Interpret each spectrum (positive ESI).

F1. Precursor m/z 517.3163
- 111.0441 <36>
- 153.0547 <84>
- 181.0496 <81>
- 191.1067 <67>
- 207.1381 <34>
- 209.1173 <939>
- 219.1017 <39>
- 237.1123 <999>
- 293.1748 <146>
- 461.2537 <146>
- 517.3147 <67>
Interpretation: The ion is C30H45O7+. Estimated probability 0.99. It comes off at 11.1 min.
Peak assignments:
- m/z 153.0547 C8H9O3+
- m/z 181.0496 C9H9O4+
- m/z 191.1067 C12H15O2+
- m/z 209.1173 C12H17O3+
- m/z 237.1123 C13H17O4+
- m/z 293.1748 C17H25O4+
- m/z 461.2537 C26H37O7+
- m/z 517.3147 precursor

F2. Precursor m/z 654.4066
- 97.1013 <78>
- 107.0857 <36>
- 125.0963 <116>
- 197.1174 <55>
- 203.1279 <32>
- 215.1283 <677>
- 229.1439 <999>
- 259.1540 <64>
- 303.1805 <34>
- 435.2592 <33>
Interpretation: C31H60NO13+; most likely C31H56O13 as [M+NH4]+. No structure assigned. Likely class: Carboxylic acids and derivatives. Estimated probability 0.97. It comes off at 9.8 min.
Structure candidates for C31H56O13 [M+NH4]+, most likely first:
- O=C(O)CCCCCCCCC(=O)OCCOCCOCCOCCOCCOCCOC(=O)CCCCCCCC(=O)O (in silico), p=0.22
- something else, p=0.78
Peak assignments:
- m/z 97.1013 C7H13+
- m/z 125.0963 C8H13O+
- m/z 197.1174 C11H17O3+
- m/z 215.1283 C11H19O4+
- m/z 229.1439 C12H21O4+
- m/z 259.1540 C13H23O5+

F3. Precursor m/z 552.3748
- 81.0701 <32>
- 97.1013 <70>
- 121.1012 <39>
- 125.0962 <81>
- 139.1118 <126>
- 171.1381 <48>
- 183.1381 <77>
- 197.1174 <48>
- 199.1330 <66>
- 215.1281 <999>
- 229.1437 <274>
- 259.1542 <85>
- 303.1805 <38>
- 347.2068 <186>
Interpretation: C27H54NO10+; most likely C27H50O10 as [M+NH4]+. No structure assigned. Estimated probability 0.99. It comes off at 10.0 min.
Peak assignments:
- m/z 97.1013 C7H13+
- m/z 125.0962 C8H13O+
- m/z 139.1118 C9H15O+
- m/z 171.1381 C10H19O2+
- m/z 183.1381 C11H19O2+
- m/z 197.1174 C11H17O3+
- m/z 199.1330 C11H19O3+
- m/z 215.1281 C11H19O4+
- m/z 229.1437 C12H21O4+
- m/z 259.1542 C13H23O5+
- m/z 347.2068 C17H31O7+

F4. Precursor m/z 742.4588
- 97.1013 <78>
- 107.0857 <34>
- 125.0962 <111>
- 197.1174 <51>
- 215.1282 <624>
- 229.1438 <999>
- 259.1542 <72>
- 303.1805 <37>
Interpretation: C35H68NO15+; most likely C35H64O15 as [M+NH4]+. No structure assigned. Likely class: Carboxylic acids and derivatives. Estimated probability 0.90. It comes off at 9.7 min.
Structure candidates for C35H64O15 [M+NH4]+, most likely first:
- O=C(O)CCCCCCCCC(=O)OCCOCCOCCOCCOCCOCCOCCOCCOC(=O)CCCCCCCC(=O)O (in silico), p=0.13
- something else, p=0.87
Peak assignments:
- m/z 97.1013 C7H13+
- m/z 125.0962 C8H13O+
- m/z 197.1174 C11H17O3+
- m/z 215.1282 C11H19O4+
- m/z 229.1438 C12H21O4+
- m/z 259.1542 C13H23O5+

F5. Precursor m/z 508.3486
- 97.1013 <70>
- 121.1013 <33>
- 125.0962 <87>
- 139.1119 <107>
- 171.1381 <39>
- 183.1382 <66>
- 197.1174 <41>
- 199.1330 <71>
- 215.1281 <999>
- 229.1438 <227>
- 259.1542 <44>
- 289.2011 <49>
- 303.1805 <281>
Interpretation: C25H50NO9+; most likely C25H46O9 as [M+NH4]+. No structure assigned. Estimated probability 0.97. It comes off at 10.0 min.
Peak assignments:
- m/z 97.1013 C7H13+
- m/z 125.0962 C8H13O+
- m/z 139.1119 C9H15O+
- m/z 183.1382 C11H19O2+
- m/z 197.1174 C11H17O3+
- m/z 199.1330 C11H19O3+
- m/z 215.1281 C11H19O4+
- m/z 229.1438 C12H21O4+
- m/z 259.1542 C13H23O5+
- m/z 289.2011 C15H29O5+
- m/z 303.1805 C15H27O6+

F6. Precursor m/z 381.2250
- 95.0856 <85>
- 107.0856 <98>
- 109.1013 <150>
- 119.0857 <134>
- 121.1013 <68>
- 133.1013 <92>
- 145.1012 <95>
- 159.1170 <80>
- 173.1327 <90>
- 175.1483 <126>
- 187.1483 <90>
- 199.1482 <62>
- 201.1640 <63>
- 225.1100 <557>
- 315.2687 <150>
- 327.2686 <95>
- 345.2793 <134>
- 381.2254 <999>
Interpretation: C19H34NaO6+; most likely C19H34O6 as [M+Na]+. No structure assigned. Likely class: Fatty Acyls. This ion alone may not settle the call. Estimated probability 0.90. It comes off at 10.5 min.
Peak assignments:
- m/z 95.0856 C7H11+
- m/z 107.0856 C8H11+
- m/z 109.1013 C8H13+
- m/z 119.0857 C9H11+
- m/z 121.1013 C9H13+
- m/z 145.1012 C11H13+
- m/z 159.1170 C12H15+
- m/z 173.1327 C13H17+
- m/z 175.1483 C13H19+
- m/z 187.1483 C14H19+
- m/z 199.1482 C15H19+
- m/z 201.1640 C15H21+
- m/z 225.1100 C10H18NaO4+
- m/z 381.2254 precursor

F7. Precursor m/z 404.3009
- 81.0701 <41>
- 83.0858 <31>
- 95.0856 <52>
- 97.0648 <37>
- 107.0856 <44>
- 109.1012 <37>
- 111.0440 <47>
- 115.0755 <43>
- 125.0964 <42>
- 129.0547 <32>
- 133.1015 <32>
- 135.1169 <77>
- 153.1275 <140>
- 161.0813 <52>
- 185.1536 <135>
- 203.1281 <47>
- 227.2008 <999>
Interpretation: C21H42NO6+; most likely C21H38O6 as [M+NH4]+. No structure assigned. Likely class: Fatty Acyls. Estimated probability 0.97. It comes off at 11.0 min.
Peak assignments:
- m/z 81.0701 C6H9+
- m/z 95.0856 C7H11+
- m/z 107.0856 C8H11+
- m/z 111.0440 C6H7O2+
- m/z 115.0755 C6H11O2+
- m/z 125.0964 C8H13O+
- m/z 135.1169 C10H15+
- m/z 153.1275 C10H17O+
- m/z 161.0813 C7H13O4+
- m/z 185.1536 C11H21O2+
- m/z 203.1281 C10H19O4+
- m/z 227.2008 C14H27O2+

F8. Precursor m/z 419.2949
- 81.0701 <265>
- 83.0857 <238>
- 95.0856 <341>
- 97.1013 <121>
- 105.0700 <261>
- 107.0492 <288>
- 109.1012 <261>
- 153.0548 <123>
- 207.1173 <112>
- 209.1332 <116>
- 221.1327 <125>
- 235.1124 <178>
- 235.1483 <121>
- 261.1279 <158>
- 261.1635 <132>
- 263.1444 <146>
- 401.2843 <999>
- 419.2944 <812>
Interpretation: The ion is C29H39O2+. Estimated probability 0.91. It comes off at 11.4 min.
Peak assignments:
- m/z 81.0701 C6H9+
- m/z 83.0857 C6H11+
- m/z 95.0856 C7H11+
- m/z 97.1013 C7H13+
- m/z 105.0700 C8H9+
- m/z 107.0492 C7H7O+
- m/z 109.1012 C8H13+
- m/z 207.1173 C16H15+
- m/z 209.1332 C16H17+
- m/z 221.1327 C17H17+
- m/z 235.1124 C17H15O+
- m/z 235.1483 C18H19+
- m/z 261.1279 C19H17O+
- m/z 261.1635 C20H21+
- m/z 401.2843 C29H37O+
- m/z 419.2944 precursor

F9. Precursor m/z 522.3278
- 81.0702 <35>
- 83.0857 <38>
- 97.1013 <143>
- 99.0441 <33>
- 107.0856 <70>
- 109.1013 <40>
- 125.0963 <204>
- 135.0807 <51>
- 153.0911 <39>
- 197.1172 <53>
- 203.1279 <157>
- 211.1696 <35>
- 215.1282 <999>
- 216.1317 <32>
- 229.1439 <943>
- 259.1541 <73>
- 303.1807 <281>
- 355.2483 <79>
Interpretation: C25H48NO10+; most likely C25H44O10 as [M+NH4]+. No structure assigned. Estimated probability 0.99. It comes off at 9.9 min.
Structure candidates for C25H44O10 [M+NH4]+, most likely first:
- O=C(O)CCCCCCCCC(=O)OCCOCCOCCOC(=O)CCCCCCCC(=O)O (in silico), p=0.12
- CC(COCCOC(=O)CCCCCCCC(=O)O)OCCOC(=O)CCCCCCCC(=O)O, p=0.07
- COC(=O)CCCCCCCC(=O)OCCOCCOCCOC(=O)CCCCCCCC(=O)O (in silico), p=0.05
- something else, p=0.76
Peak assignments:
- m/z 97.1013 C7H13+
- m/z 107.0856 C8H11+
- m/z 125.0963 C8H13O+
- m/z 135.0807 C9H11O+
- m/z 197.1172 C11H17O3+
- m/z 203.1279 C10H19O4+
- m/z 215.1282 C11H19O4+
- m/z 229.1439 C12H21O4+
- m/z 259.1541 C13H23O5+
- m/z 303.1807 C15H27O6+
- m/z 355.2483 C20H35O5+

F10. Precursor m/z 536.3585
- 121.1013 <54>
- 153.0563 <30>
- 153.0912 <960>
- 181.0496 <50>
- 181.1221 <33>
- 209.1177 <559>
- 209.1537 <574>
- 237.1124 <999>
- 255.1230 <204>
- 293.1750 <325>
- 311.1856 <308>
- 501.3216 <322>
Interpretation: Tentative composition C30H50NO7+. Estimated probability 0.87. It comes off at 11.0 min.
Peak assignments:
- m/z 121.1013 C9H13+
- m/z 153.0912 C9H13O2+
- m/z 181.0496 C9H9O4+
- m/z 209.1177 C12H17O3+
- m/z 209.1537 C13H21O2+
- m/z 237.1124 C13H17O4+
- m/z 255.1230 C13H19O5+
- m/z 293.1750 C17H25O4+
- m/z 311.1856 C17H27O5+
- m/z 501.3216 C30H45O6+

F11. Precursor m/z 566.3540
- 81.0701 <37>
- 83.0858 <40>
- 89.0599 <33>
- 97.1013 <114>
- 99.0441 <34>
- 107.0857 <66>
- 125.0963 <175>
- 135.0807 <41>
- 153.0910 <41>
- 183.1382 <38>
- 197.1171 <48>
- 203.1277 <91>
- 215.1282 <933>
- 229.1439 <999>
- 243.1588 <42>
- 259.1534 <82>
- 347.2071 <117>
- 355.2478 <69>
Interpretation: C27H52NO11+; most likely C27H48O11 as [M+NH4]+. No structure assigned. Likely class: Carboxylic acids and derivatives. Estimated probability 0.99. It comes off at 9.8 min.
Peak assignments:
- m/z 83.0858 C6H11+
- m/z 97.1013 C7H13+
- m/z 107.0857 C8H11+
- m/z 125.0963 C8H13O+
- m/z 135.0807 C9H11O+
- m/z 153.0910 C9H13O2+
- m/z 197.1171 C11H17O3+
- m/z 203.1277 C10H19O4+
- m/z 215.1282 C11H19O4+
- m/z 229.1439 C12H21O4+
- m/z 243.1588 C13H23O4+
- m/z 259.1534 C13H23O5+
- m/z 347.2071 C17H31O7+
- m/z 355.2478 C20H35O5+

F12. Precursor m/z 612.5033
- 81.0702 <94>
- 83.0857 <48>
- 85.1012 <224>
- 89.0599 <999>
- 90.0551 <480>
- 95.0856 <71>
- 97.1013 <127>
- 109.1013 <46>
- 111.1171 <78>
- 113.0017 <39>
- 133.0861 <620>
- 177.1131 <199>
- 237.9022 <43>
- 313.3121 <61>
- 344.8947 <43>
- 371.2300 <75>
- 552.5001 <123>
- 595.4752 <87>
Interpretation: The ion is C32H70NO9+. Likely class: Organooxygen compounds. Estimated probability 0.96. It comes off at 11.9 min.
Peak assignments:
- m/z 81.0702 C6H9+
- m/z 83.0857 C6H11+
- m/z 85.1012 C6H13+
- m/z 95.0856 C7H11+
- m/z 97.1013 C7H13+
- m/z 109.1013 C8H13+
- m/z 111.1171 C8H15+

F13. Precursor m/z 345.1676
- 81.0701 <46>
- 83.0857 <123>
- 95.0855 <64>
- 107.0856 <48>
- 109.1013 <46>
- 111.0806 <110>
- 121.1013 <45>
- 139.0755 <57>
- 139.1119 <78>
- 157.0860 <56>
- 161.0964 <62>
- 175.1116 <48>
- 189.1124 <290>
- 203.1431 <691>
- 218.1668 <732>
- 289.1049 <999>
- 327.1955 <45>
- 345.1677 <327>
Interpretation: The ion is C18H26NaO5+. This ion alone may not settle the call. Estimated probability 0.93. It comes off at 10.3 min.
Peak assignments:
- m/z 81.0701 C6H9+
- m/z 83.0857 C6H11+
- m/z 95.0855 C7H11+
- m/z 107.0856 C8H11+
- m/z 109.1013 C8H13+
- m/z 111.0806 C7H11O+
- m/z 121.1013 C9H13+
- m/z 139.0755 C8H11O2+
- m/z 139.1119 C9H15O+
- m/z 157.0860 C8H13O3+
- m/z 161.0964 C11H13O+
- m/z 175.1116 C12H15O+
- m/z 189.1124 C9H17O4+
- m/z 203.1431 C14H19O+
- m/z 218.1668 C15H22O+•
- m/z 289.1049 C14H18NaO5+
- m/z 345.1677 precursor

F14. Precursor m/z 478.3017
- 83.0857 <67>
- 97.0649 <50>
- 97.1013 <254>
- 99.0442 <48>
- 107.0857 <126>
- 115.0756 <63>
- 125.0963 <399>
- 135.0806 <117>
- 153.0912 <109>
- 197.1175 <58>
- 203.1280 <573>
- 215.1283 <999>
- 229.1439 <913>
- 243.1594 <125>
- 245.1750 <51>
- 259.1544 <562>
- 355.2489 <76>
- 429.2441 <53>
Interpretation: C23H44NO9+; most likely C23H40O9 as [M+NH4]+. No structure assigned. Likely class: Carboxylic acids and derivatives. Estimated probability 0.99. It comes off at 9.8 min.
Peak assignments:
- m/z 83.0857 C6H11+
- m/z 97.0649 C6H9O+
- m/z 97.1013 C7H13+
- m/z 99.0442 C5H7O2+
- m/z 107.0857 C8H11+
- m/z 115.0756 C6H11O2+
- m/z 125.0963 C8H13O+
- m/z 135.0806 C9H11O+
- m/z 153.0912 C9H13O2+
- m/z 197.1175 C11H17O3+
- m/z 203.1280 C10H19O4+
- m/z 215.1283 C11H19O4+
- m/z 229.1439 C12H21O4+
- m/z 243.1594 C13H23O4+
- m/z 245.1750 C13H25O4+
- m/z 259.1544 C13H23O5+
- m/z 355.2489 C20H35O5+

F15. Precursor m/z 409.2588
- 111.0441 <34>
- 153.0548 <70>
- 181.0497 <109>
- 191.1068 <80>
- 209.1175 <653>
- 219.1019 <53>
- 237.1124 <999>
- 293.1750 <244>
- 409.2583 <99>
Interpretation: Tentative composition C23H37O6+. Estimated probability 0.85. It comes off at 10.5 min.
Peak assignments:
- m/z 153.0548 C8H9O3+
- m/z 181.0497 C9H9O4+
- m/z 191.1068 C12H15O2+
- m/z 209.1175 C12H17O3+
- m/z 219.1019 C13H15O3+
- m/z 237.1124 C13H17O4+
- m/z 293.1750 C17H25O4+
- m/z 409.2583 precursor

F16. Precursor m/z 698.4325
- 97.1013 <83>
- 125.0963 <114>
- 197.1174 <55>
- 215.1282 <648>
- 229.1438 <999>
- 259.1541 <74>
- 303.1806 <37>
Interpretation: C33H64NO14+; most likely C33H60O14 as [M+NH4]+. No structure assigned. Likely class: Carboxylic acids and derivatives. Estimated probability 0.94. It comes off at 9.8 min.
Structure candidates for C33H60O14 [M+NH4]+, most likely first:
- O=C(O)CCCCCCCCC(=O)OCCOCCOCCOCCOCCOCCOCCOC(=O)CCCCCCCC(=O)O (in silico), p=0.21
- something else, p=0.79
Peak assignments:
- m/z 97.1013 C7H13+
- m/z 125.0963 C8H13O+
- m/z 197.1174 C11H17O3+
- m/z 215.1282 C11H19O4+
- m/z 229.1438 C12H21O4+
- m/z 259.1541 C13H23O5+

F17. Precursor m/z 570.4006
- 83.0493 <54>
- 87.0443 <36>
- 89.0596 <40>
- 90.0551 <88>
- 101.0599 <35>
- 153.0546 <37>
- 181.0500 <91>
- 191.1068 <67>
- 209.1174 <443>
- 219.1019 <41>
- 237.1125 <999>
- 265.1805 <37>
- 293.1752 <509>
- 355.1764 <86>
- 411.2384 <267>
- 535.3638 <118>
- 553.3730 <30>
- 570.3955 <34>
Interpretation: Tentative composition C31H56NO8+. Estimated probability 0.80. It comes off at 11.2 min.
Peak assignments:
- m/z 83.0493 C5H7O+
- m/z 181.0500 C9H9O4+
- m/z 191.1068 C12H15O2+
- m/z 209.1174 C12H17O3+
- m/z 219.1019 C13H15O3+
- m/z 237.1125 C13H17O4+
- m/z 293.1752 C17H25O4+
- m/z 355.1764 C18H27O7+
- m/z 411.2384 C22H35O7+
- m/z 535.3638 C31H51O7+
- m/z 570.3955 precursor

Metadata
Source given for the study: environmental samples
Acquired on: Q Exactive
Material: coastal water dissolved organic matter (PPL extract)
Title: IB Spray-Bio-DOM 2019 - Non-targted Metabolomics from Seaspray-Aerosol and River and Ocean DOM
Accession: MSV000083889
